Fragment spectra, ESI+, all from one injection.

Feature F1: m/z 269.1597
# INTENSE (above 20% of base peak)
101.0602 [C5H9O2+]	89.0602 [C4H9O2+]	57.0342 [C3H5O+]
# MODERATE (5-20%)
218.0709	145.0861 [C7H13O3+]	59.0499 [C3H7O+]
Interpretation: Likely formula C11H24O7 ([M+H]+, ion C11H25O7+). (p = 1.00). RT = 1.4 min.
Chance of each structure for C11H24O7 [M+H]+: 1,3-bis[2-(2-hydroxyethoxy)ethoxy]propan-2-ol, OCCOCCOCC(O)COCCOCCO 0.21; 2-[2-[2,3-bis(2-hydroxyethoxy)propoxy]ethoxy]ethanol, OCCOCCOCC(COCCO)OCCO 0.09; 2-[2-[1,3-bis(2-hydroxyethoxy)propan-2-yloxy]ethoxy]ethanol, OCCOCCOC(COCCO)COCCO 0.07; OCCOCCOCC(CO)OCCOCCO (in silico) 0.03; something else 0.60

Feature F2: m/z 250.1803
# INTENSE (above 20% of base peak)
250.1800 [precursor]	158.1175 [C8H16NO2+ loss of C7H8]	91.0546 [C7H7+]	58.0658 [C3H8N+]
Interpretation: Likely formula C15H24NO2 ([M]+, ion C15H24NO2+). Likely class: Benzene and substituted derivatives. (p = 0.91). RT = 0.7 min.
Chance of each structure for C15H24NO2 [M]+: C[N+](C)(CCCCCC(=O)O)Cc1ccccc1 (in silico) 0.23; something else 0.77

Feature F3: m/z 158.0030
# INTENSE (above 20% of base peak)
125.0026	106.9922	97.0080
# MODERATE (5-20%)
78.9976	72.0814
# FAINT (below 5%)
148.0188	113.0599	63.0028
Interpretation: Not annotated. RT = 0.7 min

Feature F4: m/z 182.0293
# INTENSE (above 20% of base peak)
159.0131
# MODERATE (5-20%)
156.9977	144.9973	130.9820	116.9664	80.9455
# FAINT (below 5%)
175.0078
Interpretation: Unknown. RT = 0.7 min

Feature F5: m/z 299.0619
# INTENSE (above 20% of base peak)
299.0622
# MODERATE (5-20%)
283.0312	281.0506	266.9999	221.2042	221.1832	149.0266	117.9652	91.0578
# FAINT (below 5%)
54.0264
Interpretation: Unknown. RT = 1.5 min

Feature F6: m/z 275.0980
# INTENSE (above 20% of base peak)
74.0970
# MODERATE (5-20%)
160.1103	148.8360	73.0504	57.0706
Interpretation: No confident match or formula. RT = 0.7 min

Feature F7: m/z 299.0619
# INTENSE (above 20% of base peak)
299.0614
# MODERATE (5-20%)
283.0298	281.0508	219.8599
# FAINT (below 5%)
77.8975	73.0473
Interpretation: Not annotated. RT = 1.1 min

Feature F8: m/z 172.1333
# INTENSE (above 20% of base peak)
172.1331 [precursor]	154.1226 [C9H16NO+ loss of H2O]	137.0961 [C9H13O+ loss of H2O + NH3]
# MODERATE (5-20%)
148.9770	119.0857 [C9H11+ loss of 2 H2O + NH3]	109.1016 [C8H13+ loss of CH5NO2]	95.0860 [C7H11+ loss of C2H7NO2]	55.0185 [C3H3O+]
# FAINT (below 5%)
155.1067 [C9H15O2+ loss of NH3]	130.9664	125.9614	107.9507	93.0704 [C7H9+ loss of C2H9NO2]
Interpretation: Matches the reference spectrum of gabapentin. Formula C9H17NO2, ion [M+H]+, structure NCC1(CC(=O)O)CCCCC1. No standard was run, so an isomer is possible. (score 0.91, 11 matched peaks). RT = 1.6 min

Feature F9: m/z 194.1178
# INTENSE (above 20% of base peak)
194.1176 [precursor]	135.0441 [C8H7O2+ loss of C3H9N]	91.0547 [C7H7+]	58.0658 [C3H8N+]
# MODERATE (5-20%)
176.0712	166.0858 [C9H12NO2+ loss of C2H4]	149.0597 [C9H9O2+ loss of C2H7N]	135.8994	102.0551 [C4H8NO2+ loss of C7H8]	89.9040	57.9068
Interpretation: The ion is C11H16NO2+. (p = 1.00). RT = 1.5 min.
Chance of each structure for C11H16NO2 [M]+: benzyl-(carboxymethyl)-dimethylazanium, C[N+](C)(CC(=O)O)Cc1ccccc1 0.06; (4-carboxyphenyl)methyl-trimethylazanium, C[N+](C)(C)Cc1ccc(C(=O)O)cc1 0.04; something else 0.90

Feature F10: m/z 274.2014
# INTENSE (above 20% of base peak)
274.2011 [precursor]
# MODERATE (5-20%)
160.1327 [C8H18NO2+]	142.1225 [C8H16NO+]	69.0706 [C5H9+]
# FAINT (below 5%)
97.0980	97.0650 [C6H9O+]	73.0654 [C4H9O+]	65.8889
Interpretation: The ion is C14H28NO4+. (p = 1.00). RT = 1.5 min.
Chance of each structure for C14H28NO4 [M]+: C[N+](C)(CCCCCC(=O)O)CCCCCC(=O)O (in silico) 0.19; something else 0.81

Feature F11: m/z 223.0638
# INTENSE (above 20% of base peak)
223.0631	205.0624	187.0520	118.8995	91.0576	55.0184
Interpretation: No annotation. RT = 0.7 min

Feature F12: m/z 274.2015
# INTENSE (above 20% of base peak)
274.2017 [precursor]
# MODERATE (5-20%)
160.1331 [C8H18NO2+]	142.1223 [C8H16NO+]	69.0705 [C5H9+]
# FAINT (below 5%)
256.0938	228.1006	188.1640 [C10H22NO2+ loss of C4H6O2]	120.0812 [C8H10N+]	115.0754 [C6H11O2+]	97.0651 [C6H9O+]	87.0443 [C4H7O2+]	73.0654 [C4H9O+]	58.0658 [C3H8N+]	55.0548 [C4H7+]
Interpretation: The ion is C14H28NO4+. (p = 1.00). RT = 0.6 min.
Chance of each structure for C14H28NO4 [M]+: C[N+](C)(CCCCCC(=O)O)CCCCCC(=O)O (in silico) 0.19; something else 0.81

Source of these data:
Source given for the study: environmental samples
Instrument: Q Exactive HF
Preparation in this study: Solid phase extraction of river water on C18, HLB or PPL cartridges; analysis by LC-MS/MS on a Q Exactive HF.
This injection: material: river water dissolved organic matter; extract: HLB solid phase extraction
Title: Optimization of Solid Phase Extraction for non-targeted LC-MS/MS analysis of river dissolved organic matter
